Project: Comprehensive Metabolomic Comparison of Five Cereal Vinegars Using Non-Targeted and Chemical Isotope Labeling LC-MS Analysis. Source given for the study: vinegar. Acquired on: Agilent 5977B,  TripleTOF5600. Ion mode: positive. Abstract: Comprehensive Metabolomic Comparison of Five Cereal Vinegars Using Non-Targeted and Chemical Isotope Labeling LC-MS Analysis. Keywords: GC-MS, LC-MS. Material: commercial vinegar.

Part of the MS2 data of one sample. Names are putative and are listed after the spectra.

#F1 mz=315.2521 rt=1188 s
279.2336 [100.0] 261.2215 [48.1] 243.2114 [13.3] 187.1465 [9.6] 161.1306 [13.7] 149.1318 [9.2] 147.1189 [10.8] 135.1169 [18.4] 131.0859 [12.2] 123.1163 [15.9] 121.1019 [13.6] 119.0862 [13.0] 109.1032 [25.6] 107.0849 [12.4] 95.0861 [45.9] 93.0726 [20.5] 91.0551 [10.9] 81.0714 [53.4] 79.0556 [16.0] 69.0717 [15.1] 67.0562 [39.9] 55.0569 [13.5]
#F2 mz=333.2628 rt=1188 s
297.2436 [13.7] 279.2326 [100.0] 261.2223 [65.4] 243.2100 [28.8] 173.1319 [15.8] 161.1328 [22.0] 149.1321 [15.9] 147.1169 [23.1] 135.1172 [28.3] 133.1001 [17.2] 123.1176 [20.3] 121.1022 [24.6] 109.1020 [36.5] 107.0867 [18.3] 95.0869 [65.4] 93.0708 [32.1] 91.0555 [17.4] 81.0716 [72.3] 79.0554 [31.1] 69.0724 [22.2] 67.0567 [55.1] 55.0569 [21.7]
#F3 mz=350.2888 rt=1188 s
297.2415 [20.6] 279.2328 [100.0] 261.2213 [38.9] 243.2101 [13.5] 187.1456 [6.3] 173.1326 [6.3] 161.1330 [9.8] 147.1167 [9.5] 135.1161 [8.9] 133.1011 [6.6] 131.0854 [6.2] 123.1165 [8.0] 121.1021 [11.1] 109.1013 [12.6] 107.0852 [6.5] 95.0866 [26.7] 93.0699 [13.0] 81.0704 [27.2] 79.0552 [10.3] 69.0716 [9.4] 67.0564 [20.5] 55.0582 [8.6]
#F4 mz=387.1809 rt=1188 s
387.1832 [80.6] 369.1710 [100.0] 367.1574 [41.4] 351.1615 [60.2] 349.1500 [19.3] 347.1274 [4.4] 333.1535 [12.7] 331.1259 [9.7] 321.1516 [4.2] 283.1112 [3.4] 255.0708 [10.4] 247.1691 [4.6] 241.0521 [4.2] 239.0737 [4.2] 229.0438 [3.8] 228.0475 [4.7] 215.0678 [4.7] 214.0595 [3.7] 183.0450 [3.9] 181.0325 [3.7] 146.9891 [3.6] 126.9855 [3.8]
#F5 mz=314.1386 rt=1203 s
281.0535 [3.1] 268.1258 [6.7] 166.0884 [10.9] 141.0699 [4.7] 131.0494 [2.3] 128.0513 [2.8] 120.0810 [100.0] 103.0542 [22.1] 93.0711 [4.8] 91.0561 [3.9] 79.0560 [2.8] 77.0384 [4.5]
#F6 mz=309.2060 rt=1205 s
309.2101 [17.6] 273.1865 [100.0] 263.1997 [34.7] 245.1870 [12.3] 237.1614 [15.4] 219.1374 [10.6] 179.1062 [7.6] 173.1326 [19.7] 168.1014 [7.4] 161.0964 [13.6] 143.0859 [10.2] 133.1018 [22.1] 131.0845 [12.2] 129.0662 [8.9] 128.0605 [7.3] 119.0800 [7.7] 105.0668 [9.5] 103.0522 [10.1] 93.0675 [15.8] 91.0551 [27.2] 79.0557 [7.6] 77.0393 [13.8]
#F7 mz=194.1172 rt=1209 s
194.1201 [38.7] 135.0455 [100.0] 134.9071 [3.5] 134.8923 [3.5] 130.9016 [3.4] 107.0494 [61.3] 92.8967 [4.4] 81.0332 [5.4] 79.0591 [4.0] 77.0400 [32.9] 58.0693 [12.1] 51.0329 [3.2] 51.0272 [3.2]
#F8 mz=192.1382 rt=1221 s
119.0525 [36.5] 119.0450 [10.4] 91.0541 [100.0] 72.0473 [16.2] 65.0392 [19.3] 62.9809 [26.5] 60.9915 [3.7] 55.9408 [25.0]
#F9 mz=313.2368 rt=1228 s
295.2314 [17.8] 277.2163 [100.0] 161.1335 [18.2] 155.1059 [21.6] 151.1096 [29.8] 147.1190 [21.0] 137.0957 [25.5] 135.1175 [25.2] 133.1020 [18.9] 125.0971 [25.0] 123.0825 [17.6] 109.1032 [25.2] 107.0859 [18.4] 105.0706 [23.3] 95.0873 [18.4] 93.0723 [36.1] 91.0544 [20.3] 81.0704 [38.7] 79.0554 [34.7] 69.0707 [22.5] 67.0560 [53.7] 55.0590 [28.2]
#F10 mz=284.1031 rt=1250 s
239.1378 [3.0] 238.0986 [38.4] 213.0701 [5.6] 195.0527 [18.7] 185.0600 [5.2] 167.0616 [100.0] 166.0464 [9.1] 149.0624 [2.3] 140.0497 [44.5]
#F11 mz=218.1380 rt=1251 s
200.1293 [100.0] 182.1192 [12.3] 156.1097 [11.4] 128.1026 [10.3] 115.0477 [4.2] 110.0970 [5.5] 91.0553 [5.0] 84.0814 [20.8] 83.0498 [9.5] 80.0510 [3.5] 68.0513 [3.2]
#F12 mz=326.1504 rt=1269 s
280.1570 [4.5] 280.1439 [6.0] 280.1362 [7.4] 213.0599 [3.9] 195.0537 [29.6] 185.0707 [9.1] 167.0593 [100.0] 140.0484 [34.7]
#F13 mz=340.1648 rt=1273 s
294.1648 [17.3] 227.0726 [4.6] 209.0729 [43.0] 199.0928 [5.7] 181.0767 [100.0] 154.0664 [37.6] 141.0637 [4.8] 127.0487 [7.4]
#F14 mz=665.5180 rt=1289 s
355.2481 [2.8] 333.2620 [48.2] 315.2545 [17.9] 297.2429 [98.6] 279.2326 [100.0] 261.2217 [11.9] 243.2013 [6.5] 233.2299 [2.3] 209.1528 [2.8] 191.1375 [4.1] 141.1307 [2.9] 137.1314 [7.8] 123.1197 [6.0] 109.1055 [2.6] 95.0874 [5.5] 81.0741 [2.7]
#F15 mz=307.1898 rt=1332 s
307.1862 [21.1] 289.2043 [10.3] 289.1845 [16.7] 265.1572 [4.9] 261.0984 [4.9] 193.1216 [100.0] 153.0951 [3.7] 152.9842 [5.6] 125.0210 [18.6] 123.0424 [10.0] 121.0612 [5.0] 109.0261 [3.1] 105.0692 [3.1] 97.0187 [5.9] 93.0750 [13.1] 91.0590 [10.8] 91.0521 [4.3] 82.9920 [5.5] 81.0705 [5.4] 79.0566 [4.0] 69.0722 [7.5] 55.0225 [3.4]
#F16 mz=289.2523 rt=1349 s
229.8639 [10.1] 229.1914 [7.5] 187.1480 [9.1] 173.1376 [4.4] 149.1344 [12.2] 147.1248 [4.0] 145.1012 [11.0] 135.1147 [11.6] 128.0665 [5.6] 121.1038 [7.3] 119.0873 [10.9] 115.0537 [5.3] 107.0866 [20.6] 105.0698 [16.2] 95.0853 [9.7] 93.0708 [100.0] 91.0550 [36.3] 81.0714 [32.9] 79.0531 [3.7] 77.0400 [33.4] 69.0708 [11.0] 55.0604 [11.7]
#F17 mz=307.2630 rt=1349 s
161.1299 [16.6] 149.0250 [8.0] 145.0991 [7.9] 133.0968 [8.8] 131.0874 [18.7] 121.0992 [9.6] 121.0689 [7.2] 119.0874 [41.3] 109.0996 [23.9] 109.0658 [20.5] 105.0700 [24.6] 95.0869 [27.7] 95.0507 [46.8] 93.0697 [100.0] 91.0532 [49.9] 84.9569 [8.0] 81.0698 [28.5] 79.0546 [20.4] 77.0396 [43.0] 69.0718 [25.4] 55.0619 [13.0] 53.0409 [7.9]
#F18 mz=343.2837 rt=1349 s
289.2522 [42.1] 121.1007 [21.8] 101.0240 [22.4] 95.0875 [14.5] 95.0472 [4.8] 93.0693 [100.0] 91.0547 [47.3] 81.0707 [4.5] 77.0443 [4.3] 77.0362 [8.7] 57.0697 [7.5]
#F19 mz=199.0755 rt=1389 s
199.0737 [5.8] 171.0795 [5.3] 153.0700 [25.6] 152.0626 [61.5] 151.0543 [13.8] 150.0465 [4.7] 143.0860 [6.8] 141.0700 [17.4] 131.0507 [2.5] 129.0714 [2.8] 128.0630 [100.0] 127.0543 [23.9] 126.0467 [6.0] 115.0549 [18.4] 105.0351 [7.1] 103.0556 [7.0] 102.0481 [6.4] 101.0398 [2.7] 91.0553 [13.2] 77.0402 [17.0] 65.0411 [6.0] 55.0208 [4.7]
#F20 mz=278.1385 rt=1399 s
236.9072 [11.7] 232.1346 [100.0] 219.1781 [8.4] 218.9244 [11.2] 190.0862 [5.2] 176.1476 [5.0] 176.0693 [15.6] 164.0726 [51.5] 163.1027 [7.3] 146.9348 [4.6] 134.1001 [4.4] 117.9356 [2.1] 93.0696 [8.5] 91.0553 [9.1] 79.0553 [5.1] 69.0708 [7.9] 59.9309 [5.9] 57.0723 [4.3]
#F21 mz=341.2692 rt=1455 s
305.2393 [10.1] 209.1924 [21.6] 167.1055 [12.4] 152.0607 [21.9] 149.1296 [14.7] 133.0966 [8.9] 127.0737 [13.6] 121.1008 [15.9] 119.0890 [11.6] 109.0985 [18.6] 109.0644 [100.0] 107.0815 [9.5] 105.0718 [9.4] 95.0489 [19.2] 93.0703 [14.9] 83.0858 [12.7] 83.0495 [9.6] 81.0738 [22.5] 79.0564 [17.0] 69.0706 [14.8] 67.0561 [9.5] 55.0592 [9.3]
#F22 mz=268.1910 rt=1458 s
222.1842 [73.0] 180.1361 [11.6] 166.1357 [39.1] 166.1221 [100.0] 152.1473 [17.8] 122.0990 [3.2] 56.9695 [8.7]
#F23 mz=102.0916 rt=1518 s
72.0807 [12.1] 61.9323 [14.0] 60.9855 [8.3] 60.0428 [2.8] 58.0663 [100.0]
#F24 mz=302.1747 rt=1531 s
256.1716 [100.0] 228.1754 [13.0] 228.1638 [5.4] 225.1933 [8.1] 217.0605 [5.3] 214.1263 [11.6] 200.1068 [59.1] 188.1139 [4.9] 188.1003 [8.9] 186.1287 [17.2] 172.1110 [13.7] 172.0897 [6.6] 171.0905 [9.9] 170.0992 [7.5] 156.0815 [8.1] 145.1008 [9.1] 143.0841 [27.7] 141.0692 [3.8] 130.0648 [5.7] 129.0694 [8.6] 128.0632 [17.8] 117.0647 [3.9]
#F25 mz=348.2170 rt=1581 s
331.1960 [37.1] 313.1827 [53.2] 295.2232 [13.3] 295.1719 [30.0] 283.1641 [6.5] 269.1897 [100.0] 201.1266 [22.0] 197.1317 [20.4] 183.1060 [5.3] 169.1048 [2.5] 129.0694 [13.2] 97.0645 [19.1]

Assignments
F1 (315.2521): Ion C18H35O4+, likely [M+H]+ of C18H34O4; structure open. Likely class: Fatty Acyls.
Peaks:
- 279.2336 C18H31O2+
- 261.2215 C18H29O+
- 243.2114 C18H27+
- 149.1318 C11H17+
- 135.1169 C10H15+
- 131.0859 C10H11+
- 123.1163 C9H15+
- 121.1019 C9H13+
- 119.0862 C9H11+
- 107.0849 C8H11+
- 95.0861 C7H11+
- 91.0551 C7H7+
F2 (333.2628): The ion is C18H37O5+. Likely class: Fatty Acyls.
Peaks:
- 297.2436 C18H33O3+
- 279.2326 C18H31O2+
- 261.2223 C18H29O+
- 243.2100 C18H27+
- 173.1319 C13H17+
- 161.1328 C12H17+
- 149.1321 C11H17+
- 147.1169 C11H15+
- 135.1172 C10H15+
- 123.1176 C9H15+
- 121.1022 C9H13+
- 109.1020 C8H13+
- 107.0867 C8H11+
- 95.0869 C7H11+
- 93.0708 C7H9+
- 91.0555 C7H7+
- 79.0554 C6H7+
F3 (350.2888): Ion C18H40NO5+, likely [M+NH4]+ of C18H36O5; structure open. Likely class: Fatty Acyls.
Candidates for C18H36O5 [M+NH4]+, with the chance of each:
- Isophloionolic acid, O=C(O)CCCCCCCC(O)C(O)CCCCCCCCO (0.19)
- not listed (0.81)
Peaks:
- 297.2415 C18H33O3+
- 279.2328 C18H31O2+
- 261.2213 C18H29O+
- 173.1326 C13H17+
- 161.1330 C12H17+
- 147.1167 C11H15+
- 135.1161 C10H15+
- 133.1011 C10H13+
- 131.0854 C10H11+
- 123.1165 C9H15+
- 121.1021 C9H13+
- 109.1013 C8H13+
- 107.0852 C8H11+
- 95.0866 C7H11+
- 93.0699 C7H9+
- 81.0704 C6H9+
- 79.0552 C6H7+
F4 (387.1809): Precursor ion composition C20H24FN4O3+; no structure assigned.
Peaks:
- 387.1832 C20H24FN4O3+ (precursor)
- 369.1710 C20H22FN4O2+
- 351.1615 C20H20FN4O+
- 333.1535 C20H18FN4+
- 321.1516 C19H18FN4+
- 255.0708 C15H10FNO2+•
- 247.1691 C16H23O2+
- 241.0521 C12H6FN4O+
- 239.0737 C13H8FN4+
- 228.0475 C13H7FNO2+
F5 (314.1386): Ion C18H20NO4+, likely [M+H]+ of C18H19NO4; structure open. Likely class: Carboxylic acids and derivatives.
Candidates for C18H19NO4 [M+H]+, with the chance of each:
- O=C(NC(Cc1ccccc1)C(=O)O)C(O)Cc1ccccc1 (in silico) (0.13)
- O=C(CCc1ccc(O)cc1)NC(Cc1ccccc1)C(=O)O (0.06)
- 2-[[2-(4-methoxyphenyl)acetyl]amino]-3-phenylpropanoic acid, COc1ccc(CC(=O)NC(Cc2ccccc2)C(=O)O)cc1 (0.04)
- not listed (0.77)
Peaks:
- 141.0699 C11H9+
- 120.0810 C8H10N+
- 103.0542 C8H7+
- 93.0711 C7H9+
- 77.0384 C6H5+
F6 (309.2060): The ion is C18H29O4+.
Candidates, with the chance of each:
- CCC(O)C=CC1C=CC(=O)C1CCCCCCCC(=O)O as [M+H]+ (0.13)
- CC12COC3C(CCC4CC(O)CCC43C)C1CC(O)C2=O as [M+H]+ (0.08)
- 2,3-dinor-15-F2t-IsoP, CCCCCC(O)C=CC1C(O)CC(O)C1CC=CCC(=O)O as [M+H-H2O]+ (0.03)
- not listed (0.76)
Peaks:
- 309.2101 C18H29O4+ (precursor)
- 273.1865 C18H25O2+
- 263.1997 C17H27O2+
- 219.1374 C14H19O2+
- 179.1062 C11H15O2+
- 173.1326 C13H17+
- 161.0964 C11H13O+
- 143.0859 C11H11+
- 133.1018 C10H13+
- 91.0551 C7H7+
- 77.0393 C6H5+
F7 (194.1172): The ion is C11H16NO2+.
Peaks:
- 194.1201 C11H16NO2+ (precursor)
- 135.0455 C8H7O2+
- 107.0494 C7H7O+
- 81.0332 C5H5O+
F8 (192.1382): The ion is C12H18NO+. Likely class: Benzene and substituted derivatives.
Peaks:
- 91.0541 C7H7+
- 65.0392 C5H5+
F9 (313.2368): The ion is C18H33O4+.
Peaks:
- 277.2163 C18H29O2+
- 161.1335 C12H17+
- 155.1059 C9H15O2+
- 137.0957 C9H13O+
- 135.1175 C10H15+
- 133.1020 C10H13+
- 125.0971 C8H13O+
- 107.0859 C8H11+
- 105.0706 C8H9+
- 91.0544 C7H7+
- 81.0704 C6H9+
- 79.0554 C6H7+
- 69.0707 C5H9+
F10 (284.1031): Ion C15H14N3O3+, likely [M+H]+ of C15H13N3O3; structure open.
Candidates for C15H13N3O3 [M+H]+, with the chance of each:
- 2-(9H-pyrido[3,4-b]indole-3-carbonylamino)propanoic acid, CC(NC(=O)c1cc2c(cn1)[nH]c1ccccc12)C(=O)O (0.37)
- CC(NC(=O)c1nccc2c1[nH]c1ccccc12)C(=O)O (in silico) (0.05)
- not listed (0.58)
Peaks:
- 238.0986 C14H12N3O+
- 185.0600 C12H9O2+
- 167.0616 C11H7N2+
- 140.0497 C10H6N+
F11 (218.1380): The ion is C10H20NO4+.
Peaks:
- 200.1293 C10H18NO3+
- 182.1192 C10H16NO2+
- 110.0970 C7H12N+
- 91.0553 C7H7+
- 84.0814 C5H10N+
- 83.0498 C5H7O+
F12 (326.1504): Ion C18H20N3O3+, likely [M+H]+ of C18H19N3O3; structure open.
Peaks:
- 280.1439 C17H18N3O+
- 185.0707 C11H9N2O+
- 167.0593 C8H9NO3+•
F13 (340.1648): Ion C19H22N3O3+, likely [M+H]+ of C19H21N3O3; structure open.
Candidates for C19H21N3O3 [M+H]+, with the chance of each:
- Cc1nc(C(=O)NC(CC(C)C)C(=O)O)cc2c1[nH]c1ccccc12 (0.07)
- CCC(C)C(NC(=O)c1cc2c([nH]c3ccccc32)c(C)n1)C(=O)O (0.07)
- not listed (0.86)
Peaks:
- 209.0729 C13H9N2O+
- 181.0767 C12H9N2+
- 154.0664 C11H8N+
F14 (665.5180): The ion is C36H73O10+. Likely class: Fatty Acyls.
Peaks:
- 333.2620 C18H37O5+
- 315.2545 C18H35O4+
- 297.2429 C18H33O3+
- 279.2326 C18H31O2+
- 261.2217 C18H29O+
F15 (307.1898): The ion is C18H27O4+.
Candidates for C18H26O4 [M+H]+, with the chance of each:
- COC(=O)C=C(C)CCc1c(C)c(OC)c(C)c(C)c1OC (0.15)
- not listed (0.85)
Peaks:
- 193.1216 C12H17O2+
- 81.0705 C6H9+
F16 (289.2523): The ion is C20H33O+.
Candidates, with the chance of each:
- Desoxymethyltestosterone, CC12CC=CCC1CCC1C2CCC2(C)C1CCC2(C)O as [M+H]+ (0.26)
- (3beta,5beta,17alpha)-19-Norpregnane-3,17-diol, CCC1(O)CCC2C3CCC4CC(O)CCC4C3CCC21C as [M+H-H2O]+ (0.05)
- not listed (0.69)
Peaks:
- 187.1480 C14H19+
- 145.1012 C11H13+
- 115.0537 C9H7+
- 107.0866 C8H11+
- 105.0698 C8H9+
- 95.0853 C7H11+
- 93.0708 C7H9+
- 91.0550 C7H7+
- 69.0708 C5H9+
F17 (307.2630): The ion is C20H35O2+. Another ion of the same compound would help confirm this.
Peaks:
- 109.0658 C7H9O+
- 105.0700 C8H9+
- 95.0869 C7H11+
- 93.0697 C7H9+
- 81.0698 C6H9+
- 79.0546 C6H7+
- 77.0396 C6H5+
F18 (343.2837): Best formula C20H38O4 as [M+H]+; not identified further.
Peaks:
- 289.2522 C20H33O+
- 121.1007 C9H13+
- 101.0240 C4H5O3+
- 93.0693 C7H9+
- 91.0547 C7H7+
- 81.0707 C6H9+
- 57.0697 C4H9+
F19 (199.0755): The ion is C13H11O2+.
Peaks:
- 199.0737 C13H11O2+ (precursor)
- 153.0700 C12H9+
- 152.0626 C12H8+•
- 151.0543 C12H7+
- 143.0860 C11H11+
- 141.0700 C11H9+
- 128.0630 C10H8+•
- 127.0543 C10H7+
- 115.0549 C9H7+
- 103.0556 C8H7+
- 91.0553 C7H7+
F20 (278.1385): Ion C15H20NO4+, likely [M+H]+ of C15H19NO4; structure open.
Peaks:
- 232.1346 C14H18NO2+
- 190.0862 C11H12NO2+
- 93.0696 C7H9+
- 91.0553 C7H7+
- 79.0553 C6H7+
- 69.0708 C5H9+
F21 (341.2692): The ion is C20H37O4+.
Peaks:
- 121.1008 C9H13+
- 109.0644 C7H9O+
- 95.0489 C6H7O+
- 93.0703 C7H9+
- 83.0858 C6H11+
- 83.0495 C5H7O+
- 69.0706 C5H9+
F22 (268.1910): Ion C15H26NO3+, likely [M+H]+ of C15H25NO3; structure open.
Peaks:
- 222.1842 C14H24NO+
- 166.1221 C10H16NO+
F23 (102.0916): The ion is C5H12NO+.
Peaks:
- 72.0807 C4H10N+
- 58.0663 C3H8N+
F24 (302.1747): Ion C18H24NO3+, likely [M+H]+ of C18H23NO3; structure open. Likely class: Carboxylic acids and derivatives.
Peaks:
- 256.1716 C17H22NO+
- 228.1754 C16H22N+
- 200.1068 C13H14NO+
- 186.1287 C13H16N+
- 156.0815 C11H10N+
- 145.1008 C11H13+
- 128.0632 C10H8+•
F25 (348.2170): Ion C20H30NO4+, likely [M+NH4]+ of C20H26O4; structure open.
Peaks:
- 313.1827 C20H25O3+
- 295.1719 C20H23O2+
- 269.1897 C19H25O+
- 201.1266 C14H17O+
- 197.1317 C15H17+
- 129.0694 C10H9+
- 97.0645 C6H9O+
